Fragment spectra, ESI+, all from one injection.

add_spectrum(SpectrumId="F1", Charge="1+", PrecursorMz=83.0602, peak_list=[(83.0602,100,"C4H7N2+ (precursor)"),(56.0497,11,"C3H6N+ loss of HCN"),(55.0545,9),(54.0340,3,"C3H4N+ loss of CH3N"),(55.0181,1),(71.0290,1)])
Interpretation: C4H7N2+; most likely C4H6N2 as [M+H]+. No structure assigned. Estimated probability 0.91. Retention time: 136 s.
Candidates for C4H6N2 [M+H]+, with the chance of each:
Fomepizole, Cc1cn[nH]c1, p=23%
4-methylimidazole, Cc1cnc[nH]1, p=4%
other, p=73%

add_spectrum(SpectrumId="F2", Charge="1+", PrecursorMz=599.3391, peak_list=[(70.0651,100,"C4H8N+"),(86.0963,41,"C5H12N+"),(169.0968,27,"C8H13N2O2+"),(141.1020,27,"C7H13N2O+"),(371.2281,22),(397.2073,13,"C18H29N4O6+"),(201.1230,11,"C9H17N2O3+"),(282.1808,9,"C14H24N3O3+"),(84.0807,9,"C5H10N+"),(72.0807,6,"C4H10N+"),(110.0711,6,"C5H8N3+"),(129.1019,6,"C6H13N2O+"),(84.0443,5,"C4H6NO+"),(326.1703,4,"C15H24N3O5+"),(120.0806,4,"C8H10N+"),(510.2916,4,"C24H40N5O7+ loss of C3H7NO2"),(157.1334,4),(203.1388,4),(229.1179,3),(136.0756,3),(88.0392,2),(69.0699,2),(56.0497,2)])
Interpretation: C27H47N6O9+; most likely C27H46N6O9 as [M+H]+. No structure assigned. Estimated probability 0.98. Retention time: 141 s.

add_spectrum(SpectrumId="F3", Charge="1+", PrecursorMz=186.1123, peak_list=[(140.1068,100,"C8H14NO+ loss of CH2O2"),(186.1123,60,"C9H16NO3+ (precursor)"),(122.0962,20,"C8H12N+ loss of CH2O2 + H2O"),(84.0806,20,"C5H10N+"),(84.0443,16,"C4H6NO+"),(80.0494,14,"C5H6N+"),(86.0963,8,"C5H12N+"),(70.0287,8,"C3H4NO+"),(140.1430,7),(98.0599,7,"C5H8NO+ loss of C4H8O2"),(112.1118,6,"C7H14N+ loss of C2H2O3"),(72.0443,6,"C3H6NO+"),(126.0548,5,"C6H8NO2+ loss of C3H8O"),(68.0495,5,"C4H6N+"),(69.0699,4,"C5H9+"),(140.0708,4),(70.0651,4),(169.0604,4),(99.0551,3),(74.0236,3),(57.0337,3),(56.0497,3),(130.0497,2),(126.0912,2),(72.0806,2),(138.0547,2),(95.0852,2),(105.0698,2)])
Interpretation: Ion formula C9H16NO3+; adduct and structure open. Likely class: Carboxylic acids and derivatives. Estimated probability 1.00. Retention time: 141 s.

add_spectrum(SpectrumId="F4", Charge="1+", PrecursorMz=159.1013, peak_list=[(57.0701,100,"C4H9+"),(57.0337,39,"C3H5O+"),(159.1021,37,"C8H15O3+ (precursor)"),(85.0646,36,"C5H9O+ loss of C3H6O2"),(103.0752,26,"C5H11O2+ loss of C3H4O"),(72.0807,20),(89.0054,17),(67.0543,14,"C5H7+ loss of C3H8O3"),(55.9346,8),(109.1010,7),(117.9592,7),(55.0545,7,"C4H7+"),(71.0855,7,"C5H11+ loss of C3H4O3"),(113.0711,7),(60.0445,7),(70.0651,7),(113.1155,7),(61.0109,6),(114.0911,6),(100.0755,6),(113.0792,6),(128.9506,6),(132.0806,6),(86.0963,5),(69.0697,5,"C5H9+ loss of C3H6O3"),(72.0444,4),(62.9900,4),(61.0285,4)])
Interpretation: Ion formula C8H15O3+; adduct and structure open. Estimated probability 0.99. Retention time: 143 s.
Candidates, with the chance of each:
3-oxopropyl 3-methylbutanoate, CC(C)CC(=O)OCCC=O as [M+H]+, p=18%
3-(3-methylbutyryl)-glycerol, CC(C)CC(=O)OCC(O)CO as [M+H-H2O]+, p=7%
pentanoic acid 2,3-dihydroxy-propyl ester, CCCCC(=O)OCC(O)CO as [M+H-H2O]+, p=5%
other, p=70%

add_spectrum(SpectrumId="F5", Charge="1+", PrecursorMz=196.1329, peak_list=[(154.1223,100,"C9H16NO+ loss of C2H2O"),(196.1328,76,"C11H18NO2+ (precursor)"),(109.0646,54,"C7H9O+ loss of C4H9NO"),(137.0959,53,"C9H13O+ loss of C2H5NO"),(109.1010,21,"C8H13+ loss of C3H5NO2"),(136.1119,14,"C9H14N+ loss of C2H4O2"),(60.0446,8,"C2H6NO+"),(67.0543,6,"C5H7+"),(119.0854,5,"C9H11+ loss of C2H7NO2"),(150.0910,4,"C9H12NO+ loss of C2H6O"),(113.9636,4),(91.0540,4),(81.0698,3),(178.1220,3),(95.0855,3),(69.0698,3),(167.0940,3),(142.9817,3),(95.0489,3),(154.9815,2),(72.9371,2),(70.0649,2),(131.9508,2)])
Interpretation: Ion formula C11H18NO2+; adduct and structure open. Estimated probability 1.00. Retention time: 144 s.

add_spectrum(SpectrumId="F6", Charge="1+", PrecursorMz=304.1570, peak_list=[(113.0595,100,"C6H9O2+"),(85.0283,37,"C4H5O2+"),(272.1310,20,"C13H22NO3S+ loss of CH4O"),(172.0423,15,"C7H10NO2S+"),(81.0697,14,"C6H9+"),(122.0269,13,"C3H8NO2S+"),(72.0807,12,"C4H10N+"),(70.0651,11,"C4H8N+"),(69.0334,11,"C4H5O+"),(165.1272,10,"C11H17O+"),(183.1375,10,"C11H19O2+"),(58.9952,10,"C2H3S+"),(68.0495,10,"C4H6N+"),(254.1202,10,"C13H20NO2S+ loss of CH6O2"),(304.1584,9,"C14H26NO4S+ (precursor)"),(67.0542,8,"C5H7+"),(240.1048,8,"C12H18NO2S+ loss of C2H8O2"),(95.0854,8,"C7H11+"),(55.0545,8,"C4H7+"),(86.0962,7,"C5H12N+"),(132.0110,7,"C4H6NO2S+"),(204.1046,7,"C9H18NO2S+"),(84.0807,7,"C5H10N+"),(84.0444,6,"C4H6NO+"),(86.0058,6,"C3H4NS+"),(286.1466,6,"C14H24NO3S+ loss of H2O"),(76.0214,6,"C2H6NS+"),(79.0541,5,"C6H7+")])
Interpretation: Ion formula probably C14H26NO4S+. Estimated probability 0.86. Retention time: 144 s.

add_spectrum(SpectrumId="F7", Charge="1+", PrecursorMz=248.1311, peak_list=[(159.0836,100,"C8H15OS+ loss of C3H7NO2"),(122.0268,68,"C3H8NO2S+"),(127.1116,38,"C8H15O+"),(69.0699,37,"C5H9+"),(67.0543,35,"C5H7+"),(120.0807,26,"C8H10N+"),(109.1011,25,"C8H13+"),(101.0960,19,"C6H13O+"),(248.1302,18,"C11H22NO3S+ (precursor)"),(230.1204,15,"C11H20NO2S+ loss of H2O"),(148.0425,13,"C5H10NO2S+"),(76.0215,13,"C2H6NS+"),(89.0054,12,"C3H5OS+"),(57.0337,10,"C3H5O+"),(132.0113,10,"C4H6NO2S+"),(84.0807,9,"C5H10N+"),(81.0698,9,"C6H9+"),(58.9951,9,"C2H3S+"),(55.0545,8,"C4H7+"),(105.0005,8,"C3H5O2S+"),(71.0854,7,"C5H11+"),(86.9898,5,"C3H3OS+"),(86.0059,5,"C3H4NS+"),(72.0809,4,"C4H10N+"),(115.0576,4,"C6H11S+"),(130.0862,4),(147.1127,4),(83.0854,4)])
Interpretation: C11H22NO3S+; most likely C11H21NO3S as [M+H]+. No structure assigned. Likely class: Carboxylic acids and derivatives. Estimated probability 0.97. Retention time: 145 s.
Candidates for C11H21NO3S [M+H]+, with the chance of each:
CCCCCC(CC=O)SCC(N)C(=O)O (in silico), p=10%
CCCCCC(O)C=CSCC(N)C(=O)O (in silico), p=6%
other, p=84%

add_spectrum(SpectrumId="F8", Charge="1+", PrecursorMz=182.0810, peak_list=[(136.0757,100,"C8H10NO+ loss of CH2O2"),(123.0439,46,"C7H7O2+ loss of C2H5NO"),(165.0544,37,"C9H9O3+ loss of NH3"),(119.0490,37,"C8H7O+ loss of CH5NO2"),(91.0541,26,"C7H7+ loss of C2H5NO3"),(147.0439,17,"C9H7O2+ loss of H2O + NH3"),(95.0491,10,"C6H7O+ loss of C3H5NO2"),(100.1120,7),(83.0855,7),(182.0803,6,"C9H12NO3+ (precursor)"),(55.0544,6),(109.0760,5),(95.0601,3),(154.0973,3),(136.1109,3),(121.0648,3,"C8H9O+ loss of CH3NO2"),(112.9665,2),(80.0494,2),(111.0439,2)])
Interpretation: [M+H]+ of Tyrosine (C9H11NO3); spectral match. NC(Cc1ccc(O)cc1)C(=O)O. Retention time: 145 s.

add_spectrum(SpectrumId="F9", Charge="1+", PrecursorMz=290.1414, peak_list=[(290.1415,100,"C13H24NO4S+ (precursor)"),(273.1151,25,"C13H21O4S+ loss of NH3"),(93.0697,19,"C7H9+"),(212.1100,18,"C11H18NOS+ loss of C2H6O3"),(58.9952,15,"C2H3S+"),(86.0057,15,"C3H4NS+"),(154.1223,15,"C9H16NO+"),(97.0105,14,"C5H5S+"),(132.0112,14,"C4H6NO2S+"),(67.0542,13,"C5H7+"),(56.0497,12,"C3H6N+"),(109.1010,11,"C8H13+"),(135.0802,11,"C9H11O+"),(91.0541,11,"C7H7+"),(258.1154,10,"C12H20NO3S+ loss of CH4O"),(186.1486,10,"C10H20NO2+"),(244.1362,10,"C12H22NO2S+ loss of CH2O2"),(76.0214,9,"C2H6NS+"),(107.0853,9,"C8H11+"),(151.0574,9,"C9H11S+"),(79.0541,7,"C6H7+"),(169.0678,6,"C9H13OS+"),(81.0697,6,"C6H9+"),(95.0853,6,"C7H11+"),(69.0698,6,"C5H9+"),(86.9898,6,"C3H3OS+"),(230.1205,5,"C11H20NO2S+ loss of C2H4O2"),(195.0836,4,"C11H15OS+ loss of C2H9NO3")])
Interpretation: C13H24NO4S+; most likely C13H23NO4S as [M+H]+. No structure assigned. Likely class: Carboxylic acids and derivatives. Estimated probability 0.99. Retention time: 145 s.
Candidates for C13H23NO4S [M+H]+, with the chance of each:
COC(=O)CCCCCCCC1NC(C(=O)O)CS1 (in silico), p=19%
other, p=81%

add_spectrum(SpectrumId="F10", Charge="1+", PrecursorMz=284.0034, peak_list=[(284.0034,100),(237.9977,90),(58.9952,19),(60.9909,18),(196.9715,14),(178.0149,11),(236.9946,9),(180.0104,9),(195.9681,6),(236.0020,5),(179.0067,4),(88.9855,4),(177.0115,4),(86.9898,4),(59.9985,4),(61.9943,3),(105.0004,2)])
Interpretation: No annotation. Retention time: 146 s.

add_spectrum(SpectrumId="F11", Charge="1+", PrecursorMz=218.1206, peak_list=[(218.1206,100,"C10H20NO2S+ (precursor)"),(201.0942,91,"C10H17O2S+ loss of NH3"),(114.1276,84,"C7H16N+"),(58.9952,54,"C2H3S+"),(95.0854,50,"C7H11+"),(87.0262,44,"C4H7S+"),(172.1151,34,"C9H18NS+ loss of CH2O2"),(55.0545,28,"C4H7+"),(86.9898,24,"C3H3OS+"),(76.0215,18,"C2H6NS+"),(67.0543,15,"C5H7+"),(69.0699,12,"C5H9+"),(105.0004,12,"C3H5O2S+"),(97.1010,10,"C7H13+"),(116.0527,10,"C5H10NS+"),(129.0731,7,"C7H13S+ loss of C3H7NO2"),(73.0105,6,"C3H5S+"),(155.0886,5,"C9H15S+ loss of CH5NO2"),(88.0392,5,"C3H6NO2+"),(55.0181,5,"C3H3O+"),(88.0214,5,"C3H6NS+"),(93.0698,4,"C7H9+"),(99.0262,4,"C5H7S+"),(85.0105,4,"C4H5S+"),(74.0057,4),(177.0111,3),(61.0108,3),(70.0651,3)])
Interpretation: C10H20NO2S+; most likely C10H19NO2S as [M+H]+. No structure assigned. Likely class: Carboxylic acids and derivatives. Estimated probability 1.00. Retention time: 148 s.
Candidates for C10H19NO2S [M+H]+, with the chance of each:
2-hexyl-1,3-thiazolidine-4-carboxylic acid, CCCCCCC1NC(C(=O)O)CS1, p=38%
other, p=62%

add_spectrum(SpectrumId="F12", Charge="1+", PrecursorMz=441.2013, peak_list=[(177.0543,100,"C10H9O3+"),(145.0281,57,"C9H5O2+"),(265.1541,34,"C14H21N2O3+"),(117.0332,21,"C8H5O+"),(149.0594,7,"C9H9O2+"),(89.0383,6),(441.2005,5,"C24H29N2O6+ (precursor)"),(291.1332,3,"C15H19N2O4+"),(186.0548,3),(248.1276,3,"C14H18NO3+"),(72.0807,3)])
Interpretation: C24H28N2O6, [M+H]+: Diferuloyl putrescine or an isomer (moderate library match). COc1cc(C=CC(=O)NCCCCNC(=O)C=Cc2ccc(O)c(OC)c2)ccc1O. Class: Phenols. Retention time: 148 s.

add_spectrum(SpectrumId="F13", Charge="1+", PrecursorMz=316.1570, peak_list=[(316.1570,100,"C15H26NO4S+ (precursor)"),(132.0112,26,"C4H6NO2S+"),(86.0057,19,"C3H4NS+"),(298.1464,18,"C15H24NO3S+ loss of H2O"),(81.0697,16,"C6H9+"),(93.0697,14,"C7H9+"),(67.0542,14,"C5H7+"),(91.0540,13,"C7H7+"),(270.1519,13,"C14H24NO2S+ loss of CH2O2"),(79.0541,12,"C6H7+"),(133.1010,11,"C10H13+"),(58.9952,9,"C2H3S+"),(97.0105,9,"C5H5S+"),(56.0497,9,"C3H6N+"),(99.0262,8,"C5H7S+"),(105.0697,8,"C8H9+"),(86.0963,8,"C5H12N+"),(194.1537,8,"C12H20NO+"),(177.1271,8,"C12H17O+"),(82.0650,7,"C5H8N+"),(85.0105,7,"C4H5S+"),(95.0853,6,"C7H11+"),(107.0854,6,"C8H11+"),(73.0105,6,"C3H5S+"),(76.0215,6,"C2H6NS+"),(70.0651,6,"C4H8N+"),(131.0854,5,"C10H11+"),(88.0214,5,"C3H6NS+")])
Interpretation: C15H26NO4S+; most likely C15H25NO4S as [M+H]+. No structure assigned. Likely class: Carboxylic acids and derivatives. Estimated probability 0.78. Retention time: 148 s.
Candidates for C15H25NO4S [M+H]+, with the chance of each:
O=C(O)CCCCCCC=CCCC1NC(C(=O)O)CS1 (in silico), p=11%
other, p=89%

add_spectrum(SpectrumId="F14", Charge="1+", PrecursorMz=432.2404, peak_list=[(293.2106,100,"C18H29O3+"),(414.2303,64,"C21H36NO5S+ loss of H2O"),(432.2410,53,"C21H38NO6S+ (precursor)"),(55.0545,41,"C4H7+"),(67.0542,38,"C5H7+"),(81.0698,37,"C6H9+"),(125.0959,36,"C8H13O+"),(211.1325,29,"C12H19O3+"),(204.1051,28,"C9H18NO2S+"),(97.1011,27,"C7H13+"),(139.1115,25,"C9H15O+"),(83.0854,24,"C6H11+"),(228.1049,21,"C11H18NO2S+"),(95.0490,21,"C6H7O+"),(79.0541,20,"C6H7+"),(122.0268,20,"C3H8NO2S+"),(81.0334,19,"C5H5O+"),(244.1361,19,"C12H22NO2S+"),(95.0854,19,"C7H11+"),(93.0698,17,"C7H9+"),(155.1063,17,"C9H15O2+"),(70.0651,17,"C4H8N+"),(107.0853,16,"C8H11+"),(109.1010,16,"C8H13+"),(69.0699,16,"C5H9+"),(83.0490,15,"C5H7O+"),(275.2005,14,"C18H27O2+"),(105.0697,13,"C8H9+")])
Interpretation: Ion formula probably C21H38NO6S+. Another ion of the same compound would help confirm this. Estimated probability 0.82. Retention time: 149 s.

add_spectrum(SpectrumId="F15", Charge="1+", PrecursorMz=335.2209, peak_list=[(189.1635,100,"C14H21+"),(101.0596,82,"C5H9O2+"),(119.0854,81,"C9H11+"),(91.0541,69,"C7H7+"),(55.0545,61,"C4H7+"),(317.2103,58,"C20H29O3+ loss of H2O"),(111.0439,57,"C6H7O2+"),(105.0697,54,"C8H9+"),(117.0696,42,"C9H9+"),(83.0490,41,"C5H7O+"),(187.1479,41,"C14H19+"),(129.0544,39,"C6H9O3+"),(131.0853,37,"C10H11+"),(133.1010,33,"C10H13+"),(299.2000,33,"C20H27O2+ loss of 2 H2O"),(93.0697,32,"C7H9+"),(79.0541,32,"C6H7+"),(175.1479,31,"C13H19+"),(87.0439,28,"C4H7O2+"),(335.2203,25,"C20H31O4+ (precursor)"),(81.0698,24,"C6H9+"),(121.0646,22,"C8H9O+"),(67.0543,21,"C5H7+"),(147.0804,20,"C10H11O+"),(95.0854,18,"C7H11+"),(181.0858,17,"C10H13O3+"),(81.0334,17,"C5H5O+"),(71.0491,16,"C4H7O+")])
Interpretation: Ion formula C20H31O4+; adduct and structure open. Estimated probability 1.00. Retention time: 152 s.
Candidates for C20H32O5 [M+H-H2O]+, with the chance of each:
PGI2, CCCCCC(O)C=CC1C(O)CC2OC(=CCCCC(=O)O)CC21, p=28%
CCCCCC(O)C=CC1C(O)CC2OC(=CCCC(=O)O)CCC21, p=6%
other, p=66%

add_spectrum(SpectrumId="F16", Charge="1+", PrecursorMz=456.2401, peak_list=[(317.2105,100,"C20H29O3+"),(70.0651,34,"C4H8N+"),(132.0112,32,"C4H6NO2S+"),(173.0919,30),(86.0963,26,"C5H12N+"),(299.2000,25,"C20H27O2+"),(67.0543,19,"C5H7+"),(86.0057,17,"C3H4NS+"),(105.0696,15,"C8H9+"),(91.0540,15,"C7H7+"),(456.2401,14,"C23H38NO6S+ (precursor)"),(81.0697,13,"C6H9+"),(131.0852,11,"C10H11+"),(438.2310,10,"C23H36NO5S+ loss of H2O"),(119.0854,10,"C9H11+"),(79.0542,10,"C6H7+"),(129.0699,10,"C10H9+"),(133.0643,10,"C9H9O+"),(215.1428,9,"C15H19O+"),(143.0851,9,"C11H11+"),(55.0545,8,"C4H7+"),(145.1008,8,"C11H13+"),(148.0425,8,"C5H10NO2S+"),(171.1161,8,"C13H15+"),(217.1217,8,"C14H17O2+"),(95.0856,8,"C7H11+"),(117.0697,8,"C9H9+"),(235.1330,8,"C14H19O3+")])
Interpretation: Ion formula C23H38NO6S+; adduct and structure open. Estimated probability 0.99. Retention time: 153 s.

add_spectrum(SpectrumId="F17", Charge="1+", PrecursorMz=216.1954, peak_list=[(163.1478,100,"C12H19+ loss of 2 H2O + NH3"),(83.0854,74,"C6H11+"),(55.0545,67,"C4H7+"),(181.1585,67,"C12H21O+ loss of H2O + NH3"),(69.0699,58,"C5H9+"),(97.1010,50,"C7H13+"),(81.0698,47,"C6H9+"),(107.0854,38,"C8H11+"),(95.0853,35,"C7H11+"),(198.1851,34,"C12H24NO+ loss of H2O"),(57.0701,33,"C4H9+"),(121.1011,27,"C9H13+ loss of C3H13NO2"),(93.0698,25,"C7H9+"),(97.0646,24,"C6H9O+"),(67.0542,23,"C5H7+"),(111.0802,19,"C7H11O+"),(170.0993,18),(216.1959,17,"C12H26NO2+ (precursor)"),(72.0807,16,"C4H10N+"),(109.1011,15,"C8H13+"),(125.0958,14),(79.0542,12,"C6H7+"),(86.0962,12,"C5H12N+"),(71.0856,10,"C5H11+"),(114.0913,10,"C6H12NO+"),(100.0755,9,"C5H10NO+"),(135.1168,9,"C10H15+ loss of C2H11NO2"),(199.1692,9,"C12H23O2+ loss of NH3")])
Interpretation: Ion formula C12H26NO2+; adduct and structure open. Likely class: Fatty Acyls. Estimated probability 1.00. Retention time: 154 s.

add_spectrum(SpectrumId="F18", Charge="1+", PrecursorMz=214.1433, peak_list=[(168.1380,100,"C10H18NO+ loss of CH2O2"),(214.1435,98,"C11H20NO3+ (precursor)"),(126.1275,49,"C8H16N+ loss of C3H4O3"),(172.1329,32,"C9H18NO2+ loss of C2H2O"),(150.1275,20,"C10H16N+ loss of CH2O2 + H2O"),(86.0963,13,"C5H12N+"),(69.0699,12,"C5H9+"),(70.0651,11,"C4H8N+"),(112.0755,10,"C6H10NO+"),(84.0806,9,"C5H10N+"),(108.0806,8,"C7H10N+"),(100.0755,8,"C5H10NO+"),(58.0653,7,"C3H8N+"),(84.0443,6,"C4H6NO+"),(61.0106,5),(109.1010,4,"C8H13+"),(110.0963,4),(97.0646,4),(126.0912,3),(72.0807,3),(67.0543,3),(79.0210,3),(94.0649,3),(197.0919,3),(191.1454,2),(55.0544,2),(95.0854,2),(156.1016,2)])
Interpretation: C11H20NO3+; most likely C11H19NO3 as [M+H]+. No structure assigned. Likely class: Carboxylic acids and derivatives. Estimated probability 0.96. Retention time: 154 s.
Candidates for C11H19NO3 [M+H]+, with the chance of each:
4-methyl-2-[[(Z)-4-oxopent-2-en-2-yl]amino]pentanoic acid, CC(=O)C=C(C)NC(CC(C)C)C(=O)O, p=30%
CCC(C)C(NC(C)=CC(C)=O)C(=O)O (in silico), p=3%
other, p=67%

add_spectrum(SpectrumId="F19", Charge="1+", PrecursorMz=248.1274, peak_list=[(248.1283,100,"C14H18NO3+ (precursor)"),(160.1118,64,"C11H14N+ loss of C3H4O3"),(202.1224,46,"C13H16NO+ loss of CH2O2"),(206.1173,26,"C12H16NO2+ loss of C2H2O"),(103.0541,18,"C8H7+"),(110.0600,15,"C6H8NO+"),(184.1119,15,"C13H14N+ loss of CH2O2 + H2O"),(120.0806,14,"C8H10N+"),(144.0805,11,"C10H10N+"),(131.0491,9,"C9H7O+"),(159.0834,8),(107.0489,8,"C7H7O+"),(143.0850,7,"C11H11+"),(79.0541,7,"C6H7+"),(91.0540,7,"C7H7+"),(122.0268,6),(100.0755,6,"C5H10NO+"),(128.0618,5),(67.0544,5,"C5H7+"),(96.0808,4,"C6H10N+"),(58.0652,4,"C3H8N+"),(109.1011,3,"C8H13+"),(84.0443,3,"C4H6NO+"),(154.1227,3),(142.1225,3),(55.0546,3,"C4H7+"),(69.0700,3,"C5H9+"),(82.0651,3,"C5H8N+")])
Interpretation: C14H18NO3+; most likely C14H17NO3 as [M+H]+. No structure assigned. Likely class: Carboxylic acids and derivatives. Estimated probability 0.96. Retention time: 156 s.
Candidates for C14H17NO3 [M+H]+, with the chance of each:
2-(4-oxopent-2-en-2-ylamino)-3-phenylpropanoic acid, CC(=O)C=C(C)NC(Cc1ccccc1)C(=O)O, p=44%
other, p=56%

add_spectrum(SpectrumId="F20", Charge="1+", PrecursorMz=333.2628, peak_list=[(279.2314,100,"C18H31O2+ loss of 3 H2O"),(81.0698,78,"C6H9+"),(95.0854,73,"C7H11+"),(67.0543,69,"C5H7+"),(109.1010,39,"C8H13+"),(69.0699,28,"C5H9+"),(93.0698,26,"C7H9+"),(261.2209,24,"C18H29O+ loss of H8O4"),(55.0545,21,"C4H7+"),(79.0541,20,"C6H7+"),(121.1010,17,"C9H13+"),(107.0854,17,"C8H11+"),(123.1166,16,"C9H15+"),(135.1166,15,"C10H15+"),(297.2425,14,"C18H33O3+ loss of 2 H2O"),(83.0854,12,"C6H11+"),(91.0541,12,"C7H7+"),(147.1165,10,"C11H15+"),(105.0696,10,"C8H9+"),(119.0854,10,"C9H11+"),(97.1011,9,"C7H13+"),(243.2102,8,"C18H27+ loss of H10O5"),(133.1010,8,"C10H13+"),(161.1320,8,"C12H17+"),(131.0854,8,"C10H11+"),(71.0492,7,"C4H7O+"),(97.0647,7,"C6H9O+"),(137.1325,7,"C10H17+")])
Interpretation: C18H37O5+; most likely C18H36O5 as [M+H]+. No structure assigned. Likely class: Fatty Acyls. Estimated probability 0.98. Retention time: 156 s.
Candidates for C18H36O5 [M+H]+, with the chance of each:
CCCCCC(O)C(O)CC(O)CCCCCCCCC(=O)O (in silico), p=5%
9,10,13-trihydroxystearic acid, CCCCCC(O)CCC(O)C(O)CCCCCCCC(=O)O, p=4%
9,12,13-trihydroxyoctadecanoic acid, CCCCCC(O)C(O)CCC(O)CCCCCCCC(=O)O (in silico), p=3%
other, p=88%

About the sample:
Source: Mus musculus
Instrument: Q Exactive
Material: small intestine tissue
Time: 12 days post infection
Distance from anus: 10 cm
Treatment: uninfected control
Setting: ileum
Method: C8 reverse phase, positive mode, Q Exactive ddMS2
Health: healthy
Dataset: Mice GIMap Small-Intestine Positive
